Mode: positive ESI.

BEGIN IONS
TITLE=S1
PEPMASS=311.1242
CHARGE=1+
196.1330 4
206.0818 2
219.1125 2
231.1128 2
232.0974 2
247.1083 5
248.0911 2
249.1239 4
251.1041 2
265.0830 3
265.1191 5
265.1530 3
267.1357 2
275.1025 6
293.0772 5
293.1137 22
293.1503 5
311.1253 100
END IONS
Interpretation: Likely formula C14H18N2O6 ([M+H]+, ion C14H19N2O6+). Estimated probability 0.83. It comes off at 1.0 min.
Peak assignments: m/z 311.1253 precursor; m/z 293.1137 C14H17N2O5+ loss of H2O; m/z 275.1025 C14H15N2O4+ loss of 2 H2O; m/z 265.1191 C13H17N2O4+ loss of CH2O2; m/z 265.0830 C12H13N2O5+ loss of C2H6O; m/z 249.1239 C13H17N2O3+ loss of CH2O3; m/z 248.0911 C13H14NO4+ loss of CH5NO2; m/z 247.1083 C13H15N2O3+ loss of CH2O2 + H2O; m/z 232.0974 C13H14NO3+ loss of CH5NO3; m/z 231.1128 C13H15N2O2+ loss of CH4O4; m/z 219.1125 C12H15N2O2+ loss of C2H4O4; m/z 206.0818 C11H12NO3+; m/z 196.1330 C11H18NO2+

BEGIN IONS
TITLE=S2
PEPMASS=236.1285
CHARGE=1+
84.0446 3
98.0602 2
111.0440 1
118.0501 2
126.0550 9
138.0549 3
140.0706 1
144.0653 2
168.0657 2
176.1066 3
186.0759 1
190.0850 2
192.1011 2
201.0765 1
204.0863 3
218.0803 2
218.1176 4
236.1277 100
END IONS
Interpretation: The ion is C13H18NO3+. Estimated probability 0.99. It comes off at 1.0 min.
Peak assignments: m/z 236.1277 precursor; m/z 218.1176 C13H16NO2+ loss of H2O; m/z 192.1011 C11H14NO2+ loss of C2H4O; m/z 176.1066 C11H14NO+ loss of C2H4O2; m/z 168.0657 C8H10NO3+ loss of C5H8; m/z 144.0653 C6H10NO3+ loss of C7H8; m/z 140.0706 C7H10NO2+ loss of C6H8O; m/z 138.0549 C7H8NO2+ loss of C6H10O; m/z 126.0550 C6H8NO2+; m/z 118.0501 C4H8NO3+; m/z 111.0440 C6H7O2+; m/z 98.0602 C5H8NO+; m/z 84.0446 C4H6NO+

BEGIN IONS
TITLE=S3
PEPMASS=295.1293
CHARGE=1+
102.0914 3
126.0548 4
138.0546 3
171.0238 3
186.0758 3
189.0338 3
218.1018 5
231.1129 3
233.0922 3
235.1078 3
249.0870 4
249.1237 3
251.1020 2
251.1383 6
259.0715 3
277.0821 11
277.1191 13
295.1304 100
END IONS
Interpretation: The ion is C14H19N2O5+. Estimated probability 0.98. It comes off at 1.0 min.
Peak assignments: m/z 295.1304 precursor; m/z 277.1191 C14H17N2O4+ loss of H2O; m/z 251.1383 C13H19N2O3+ loss of CO2; m/z 251.1020 C12H15N2O4+ loss of C2H4O; m/z 249.1237 C13H17N2O3+ loss of CH2O2; m/z 249.0870 C12H13N2O4+ loss of C2H6O; m/z 235.1078 C12H15N2O3+ loss of C2H4O2; m/z 233.0922 C12H13N2O3+ loss of C2H6O2; m/z 231.1129 C13H15N2O2+ loss of CH2O2 + H2O; m/z 218.1018 C9H16NO5+ loss of C5H3N; m/z 186.0758 C8H12NO4+; m/z 138.0546 C7H8NO2+; m/z 126.0548 C6H8NO2+; m/z 102.0914 C5H12NO+

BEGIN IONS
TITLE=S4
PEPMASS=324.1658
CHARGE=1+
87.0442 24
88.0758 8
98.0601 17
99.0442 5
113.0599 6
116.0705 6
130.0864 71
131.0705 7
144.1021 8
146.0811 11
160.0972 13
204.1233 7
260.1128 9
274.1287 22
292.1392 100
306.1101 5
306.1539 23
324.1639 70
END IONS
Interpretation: The ion is C13H26NO8+. Estimated probability 1.00. It comes off at 0.9 min.
Peak assignments: m/z 324.1639 precursor; m/z 292.1392 C12H22NO7+ loss of CH4O; m/z 274.1287 C12H20NO6+ loss of CH6O2; m/z 260.1128 C11H18NO6+ loss of C2H8O2; m/z 204.1233 C9H18NO4+; m/z 160.0972 C7H14NO3+; m/z 146.0811 C6H12NO3+; m/z 144.1021 C7H14NO2+; m/z 131.0705 C6H11O3+; m/z 130.0864 C6H12NO2+; m/z 116.0705 C5H10NO2+; m/z 113.0599 C6H9O2+; m/z 99.0442 C5H7O2+; m/z 98.0601 C5H8NO+; m/z 88.0758 C4H10NO+; m/z 87.0442 C4H7O2+

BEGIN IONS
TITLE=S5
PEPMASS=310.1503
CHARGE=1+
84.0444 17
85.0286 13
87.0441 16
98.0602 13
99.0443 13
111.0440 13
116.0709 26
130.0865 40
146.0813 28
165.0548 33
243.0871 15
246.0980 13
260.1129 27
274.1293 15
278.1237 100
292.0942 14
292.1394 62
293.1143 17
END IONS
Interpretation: The ion is C12H24NO8+. Estimated probability 0.91. It comes off at 0.9 min.
Peak assignments: m/z 292.1394 C12H22NO7+ loss of H2O; m/z 278.1237 C11H20NO7+ loss of CH4O; m/z 274.1293 C12H20NO6+ loss of 2 H2O; m/z 260.1129 C11H18NO6+ loss of CH6O2; m/z 246.0980 C10H16NO6+ loss of C2H8O2; m/z 243.0871 C11H15O6+ loss of CH9NO2; m/z 165.0548 C9H9O3+; m/z 146.0813 C6H12NO3+; m/z 130.0865 C6H12NO2+; m/z 116.0709 C5H10NO2+; m/z 111.0440 C6H7O2+; m/z 99.0443 C5H7O2+; m/z 98.0602 C5H8NO+; m/z 87.0441 C4H7O2+; m/z 85.0286 C4H5O2+; m/z 84.0444 C4H6NO+

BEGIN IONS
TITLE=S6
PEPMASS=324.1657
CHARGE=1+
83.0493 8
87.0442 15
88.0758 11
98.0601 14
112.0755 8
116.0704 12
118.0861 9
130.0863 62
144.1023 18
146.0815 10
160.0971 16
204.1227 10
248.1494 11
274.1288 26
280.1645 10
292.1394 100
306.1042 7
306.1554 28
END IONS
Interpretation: The ion is C13H26NO8+. Likely class: Organooxygen compounds. Estimated probability 1.00. It comes off at 0.7 min.
Peak assignments: m/z 306.1554 C13H24NO7+ loss of H2O; m/z 292.1394 C12H22NO7+ loss of CH4O; m/z 274.1288 C12H20NO6+ loss of CH6O2; m/z 248.1494 C11H22NO5+ loss of C2H4O3; m/z 204.1227 C9H18NO4+; m/z 160.0971 C7H14NO3+; m/z 146.0815 C6H12NO3+; m/z 144.1023 C7H14NO2+; m/z 130.0863 C6H12NO2+; m/z 118.0861 C5H12NO2+; m/z 116.0704 C5H10NO2+; m/z 112.0755 C6H10NO+; m/z 98.0601 C5H8NO+; m/z 88.0758 C4H10NO+; m/z 87.0442 C4H7O2+; m/z 83.0493 C5H7O+

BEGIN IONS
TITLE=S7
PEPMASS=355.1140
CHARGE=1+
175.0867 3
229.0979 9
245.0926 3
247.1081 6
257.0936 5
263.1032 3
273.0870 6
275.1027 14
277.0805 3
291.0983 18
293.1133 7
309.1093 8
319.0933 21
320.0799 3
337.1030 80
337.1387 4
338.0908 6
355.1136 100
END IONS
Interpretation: Likely formula C15H18N2O8 ([M+H]+, ion C15H19N2O8+). Estimated probability 0.88. It comes off at 1.0 min.
Structure candidates for C15H18N2O8 [M+H]+, most likely first: O=C(O)CCCC(NC=CC1=CC(C(=O)O)=NC(C(=O)O)C1)C(=O)O (in silico): 0.08; Nc1c(CC(=O)O)c(N)c(CC(=O)O)c(CC(=O)O)c1CCC(=O)O: 0.04; Nc1c(CCC(=O)O)c(CC(=O)O)c(N)c(CC(=O)O)c1CC(=O)O: 0.03; not listed: 0.85
Peak assignments: m/z 355.1136 precursor; m/z 337.1030 C15H17N2O7+ loss of H2O; m/z 319.0933 C15H15N2O6+ loss of 2 H2O; m/z 309.1093 C14H17N2O6+ loss of CH2O2; m/z 293.1133 C14H17N2O5+ loss of CH2O3; m/z 291.0983 C14H15N2O5+ loss of CH2O2 + H2O; m/z 275.1027 C14H15N2O4+ loss of CH4O4; m/z 273.0870 C14H13N2O4+ loss of CH6O4; m/z 263.1032 C13H15N2O4+ loss of C2H4O4; m/z 247.1081 C13H15N2O3+; m/z 229.0979 C13H13N2O2+; m/z 175.0867 C10H11N2O+

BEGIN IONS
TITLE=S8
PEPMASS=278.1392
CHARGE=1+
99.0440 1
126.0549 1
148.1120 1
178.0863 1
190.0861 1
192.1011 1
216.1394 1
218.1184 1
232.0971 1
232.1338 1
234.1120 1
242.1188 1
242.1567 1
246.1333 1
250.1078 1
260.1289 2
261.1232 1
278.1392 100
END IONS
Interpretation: The ion is C15H20NO4+. Estimated probability 0.98. It comes off at 0.7 min.
Peak assignments: m/z 278.1392 precursor; m/z 260.1289 C15H18NO3+ loss of H2O; m/z 250.1078 C13H16NO4+ loss of C2H4; m/z 234.1120 C13H16NO3+ loss of C2H4O; m/z 232.1338 C14H18NO2+ loss of CH2O2; m/z 232.0971 C13H14NO3+ loss of C2H6O; m/z 218.1184 C13H16NO2+ loss of C2H4O2; m/z 216.1394 C14H18NO+ loss of CH2O3; m/z 192.1011 C11H14NO2+ loss of C4H6O2; m/z 190.0861 C11H12NO2+ loss of C4H8O2; m/z 178.0863 C10H12NO2+; m/z 148.1120 C10H14N+; m/z 126.0549 C6H8NO2+; m/z 99.0440 C5H7O2+

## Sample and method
Source given for the study: environmental samples
Mass spectrometer: Q Exactive
Study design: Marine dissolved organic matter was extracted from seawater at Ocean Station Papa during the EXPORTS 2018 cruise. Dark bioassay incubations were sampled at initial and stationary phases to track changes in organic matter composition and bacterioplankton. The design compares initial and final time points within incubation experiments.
Material: seawater dissolved organic matter extract
Extract: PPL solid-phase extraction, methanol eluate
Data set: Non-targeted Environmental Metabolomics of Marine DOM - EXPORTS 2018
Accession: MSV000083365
